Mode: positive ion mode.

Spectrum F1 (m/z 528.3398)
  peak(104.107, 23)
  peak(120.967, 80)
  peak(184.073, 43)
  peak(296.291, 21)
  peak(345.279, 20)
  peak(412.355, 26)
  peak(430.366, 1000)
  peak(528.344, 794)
Lipid CerP 26:1;O2 (C26H52NO6P, [M+Na]+); chains and positions are not fixed. Confidence 0.97. Retention time: 12.7 min.
Annotated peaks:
430.366 C26H49NNaO2+
528.344 C26H52NNaO6P+ precursor

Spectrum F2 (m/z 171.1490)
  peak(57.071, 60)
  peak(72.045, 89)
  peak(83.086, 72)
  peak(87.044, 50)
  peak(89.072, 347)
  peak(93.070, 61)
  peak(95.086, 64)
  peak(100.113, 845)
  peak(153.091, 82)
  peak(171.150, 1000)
C9H19N2O+; most likely C9H18N2O as [M+H]+. No structure assigned. Confidence 0.93. Retention time: 12.5 min.
Annotated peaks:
57.071 C4H9+
72.045 C3H6NO+
83.086 C6H11+
89.072 C3H9N2O+
93.070 C7H9+
95.086 C7H11+
100.113 C6H14N+
171.150 C9H19N2O+ precursor
Chance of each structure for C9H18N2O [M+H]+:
1-Cyclohexyl-3-ethylurea, CCNC(=O)NC1CCCCC1 0.11
2-amino-N-cyclohexylpropanamide, CC(N)C(=O)NC1CCCCC1 0.07
none of these 0.82

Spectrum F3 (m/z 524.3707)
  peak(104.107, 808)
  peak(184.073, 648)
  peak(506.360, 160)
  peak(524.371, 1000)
lysophosphatidylcholine; LPC 18:0; C26H54NO7P; [M+H]+. Branching and the place of the chain on the backbone are not determined. Retention time: 12.6 min.
Annotated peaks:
104.107 C5H14NO+
506.360 C26H53NO6P+
524.371 C26H55NO7P+ precursor

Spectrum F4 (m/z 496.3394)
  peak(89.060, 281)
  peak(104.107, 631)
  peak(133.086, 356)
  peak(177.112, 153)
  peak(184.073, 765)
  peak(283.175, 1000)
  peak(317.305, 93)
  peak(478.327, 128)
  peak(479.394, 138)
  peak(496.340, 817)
Level 3: LPC 16:0 | C24H50NO7P | [M+H]+. Retention time: 12.6 min.
Annotated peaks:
104.107 C5H14NO+
317.305 C19H41O3+
496.340 C24H51NO7P+ precursor

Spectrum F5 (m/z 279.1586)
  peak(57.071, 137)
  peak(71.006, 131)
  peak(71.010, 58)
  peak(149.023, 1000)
C16H23O4+; most likely C16H22O4 as [M+H]+. No structure assigned. Likely class: Benzene and substituted derivatives. Confidence 0.95. Retention time: 12.7 min.
Annotated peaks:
57.071 C4H9+
149.023 C8H5O3+
Chance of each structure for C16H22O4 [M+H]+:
Dibutyl phthalate, CCCCOC(=O)c1ccccc1C(=O)OCCCC 0.30
Butyl isobutyl phthalate, CCCCOC(=O)c1ccccc1C(=O)OCC(C)C 0.16
Diisobutyl phthalate, CC(C)COC(=O)c1ccccc1C(=O)OCC(C)C 0.05
Octyl hydrogen phthalate, CCCCCCCCOC(=O)c1ccccc1C(=O)O 0.04
none of these 0.45

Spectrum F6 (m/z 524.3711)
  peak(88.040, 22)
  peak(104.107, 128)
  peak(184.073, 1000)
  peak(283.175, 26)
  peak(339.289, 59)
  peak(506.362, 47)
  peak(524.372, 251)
[M+H]+ of LPC 18:0, C26H54NO7P (rule-based lipid annotation). The spectrum gives chain length, not branching or attachment site. Retention time: 12.4 min.
Annotated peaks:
104.107 C5H14NO+
339.289 C21H39O3+
506.362 C26H53NO6P+
524.372 C26H55NO7P+ precursor

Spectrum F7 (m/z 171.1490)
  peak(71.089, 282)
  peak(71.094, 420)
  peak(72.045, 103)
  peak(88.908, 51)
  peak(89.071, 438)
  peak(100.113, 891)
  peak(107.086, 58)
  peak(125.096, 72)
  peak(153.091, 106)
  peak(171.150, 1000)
C9H19N2O+; most likely C9H18N2O as [M+H]+. No structure assigned. Confidence 0.93. Retention time: 12.4 min.
Annotated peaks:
72.045 C3H6NO+
89.071 C3H9N2O+
100.113 C6H14N+
107.086 C8H11+
125.096 C8H13O+
171.150 C9H19N2O+ precursor
Chance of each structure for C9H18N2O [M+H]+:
2-amino-N-cyclohexylpropanamide, CC(N)C(=O)NC1CCCCC1 0.06
1-Cyclohexyl-3-ethylurea, CCNC(=O)NC1CCCCC1 0.04
none of these 0.90

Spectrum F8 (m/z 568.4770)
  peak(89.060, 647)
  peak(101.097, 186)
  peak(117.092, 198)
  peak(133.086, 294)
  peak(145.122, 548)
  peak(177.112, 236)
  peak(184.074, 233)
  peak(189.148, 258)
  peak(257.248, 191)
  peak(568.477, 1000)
Formula only (level 4): ion C30H66NO8+; adduct uncertain. Retention time: 12.7 min.
Annotated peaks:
101.097 C6H13O+
117.092 C6H13O2+
145.122 C8H17O2+
189.148 C10H21O3+
257.248 C16H33O2+
568.477 C30H66NO8+ precursor

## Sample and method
Species: Mus musculus
MS platform: Q Exactive
Preparation in this study: Mouse whole brain chloroform lipid extract diluted 3x; reverse phase LC, Q Exactive, positive electrospray, MS/MS with inclusion list at several collision energies.
Run details: extract: chloroform lipid extract, 3x diluted; material: whole brain; genotype: wild type
Data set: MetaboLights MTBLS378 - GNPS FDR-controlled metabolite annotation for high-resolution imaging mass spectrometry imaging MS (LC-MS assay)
